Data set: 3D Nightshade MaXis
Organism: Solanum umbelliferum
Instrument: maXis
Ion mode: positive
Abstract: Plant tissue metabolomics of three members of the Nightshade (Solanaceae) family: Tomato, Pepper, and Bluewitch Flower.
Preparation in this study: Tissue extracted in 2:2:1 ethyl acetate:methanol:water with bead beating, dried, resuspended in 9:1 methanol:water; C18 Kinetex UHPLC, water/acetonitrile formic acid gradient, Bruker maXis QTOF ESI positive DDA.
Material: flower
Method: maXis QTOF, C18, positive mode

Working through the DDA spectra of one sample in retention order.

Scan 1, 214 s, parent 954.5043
strong (>30%): 954.5027 [C48H76NO18+ (precursor)]
medium (5-30%): 111.0447 [C6H7O2+] 114.0913 [C6H12NO+] 129.0552 [C6H9O3+] 147.1176 157.1012 [C12H13+] 189.0760 [C8H13O5+] 233.0664 [C9H13O7+] 253.1955 [C19H25+] 271.2049 [C19H27O+] 378.3144 [C27H40N+] 396.3250 [C27H42NO+] 414.3377 [C27H44NO2+] 415.3374 [C31H43+] 892.4994 [C47H74NO15+] 910.5155 [C47H76NO16+] 911.5170 936.4965 [C48H74NO17+]
Best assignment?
Likely formula C48H75NO18 ([M+H]+, ion C48H76NO18+). Likely class: Steroids and steroid derivatives.

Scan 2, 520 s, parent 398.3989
strong (>30%): 380.3888 [C25H50NO+]
medium (5-30%): 170.1525 [C10H20NO+] 381.3904 382.3949 398.3981 [C25H52NO2+ (precursor)]
weak (<5%): 95.0842 114.0900 [C6H12NO+] 156.1374 [C9H18NO+] 184.1678 198.1831 212.2017 226.2153 255.2497 324.3280 338.3408 [C22H44NO+]
Annotation?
Likely formula C25H51NO2 ([M+H]+, ion C25H52NO2+). Likely class: Fatty Acyls.
Chance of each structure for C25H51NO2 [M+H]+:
  0.11 CCCCCCCCCCCCCCCCCC(O)CC(=O)NCCCCC (in silico)
  0.05 CCCCCCCNC(=O)CCCCCCCCCCC(O)CCCCCC (in silico)
  0.84 not listed

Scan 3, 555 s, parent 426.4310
strong (>30%): 408.4203 [C27H54NO+] 409.4232
medium (5-30%): 165.0913 426.4298 [C27H56NO2+ (precursor)]
weak (<5%): 109.1003 156.1384 163.1105 170.1545 [C10H20NO+] 177.0894 184.1693 191.1048 198.1845 205.1218 219.1378 233.1528 338.3414 352.3563 410.4276
Annotation?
Likely formula C27H55NO2 ([M+H]+, ion C27H56NO2+). Likely class: Fatty Acyls.
Chance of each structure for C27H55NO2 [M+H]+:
  0.06 CCCCCNC(=O)CCCCCCCCCCCCCCCCCCCCCO (in silico)
  0.05 CCCCCCCCCCCCCCCCCCCC(O)CC(=O)NCCCCC (in silico)
  0.03 CCCCCCCCCC(O)CCCCCCCCCCCC(=O)NCCCCC (in silico)
  0.86 not listed

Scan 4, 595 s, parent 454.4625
strong (>30%): 436.4520 [C29H58NO+]
medium (5-30%): 437.4555 438.4561 454.4618 [C29H60NO2+ (precursor)]
weak (<5%): 135.1169 184.1685 198.1827 366.3773
Best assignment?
Likely formula C29H59NO2 ([M+H]+, ion C29H60NO2+). Likely class: Fatty Acyls.
Chance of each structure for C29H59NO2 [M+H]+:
  0.13 CCCCCCCCCCCCCCCCCCCCCC(O)CC(=O)NCCCCC (in silico)
  0.08 CCCCCNC(=O)CCCCCCCCCCCCCCCCCCCCCCCO (in silico)
  0.79 not listed
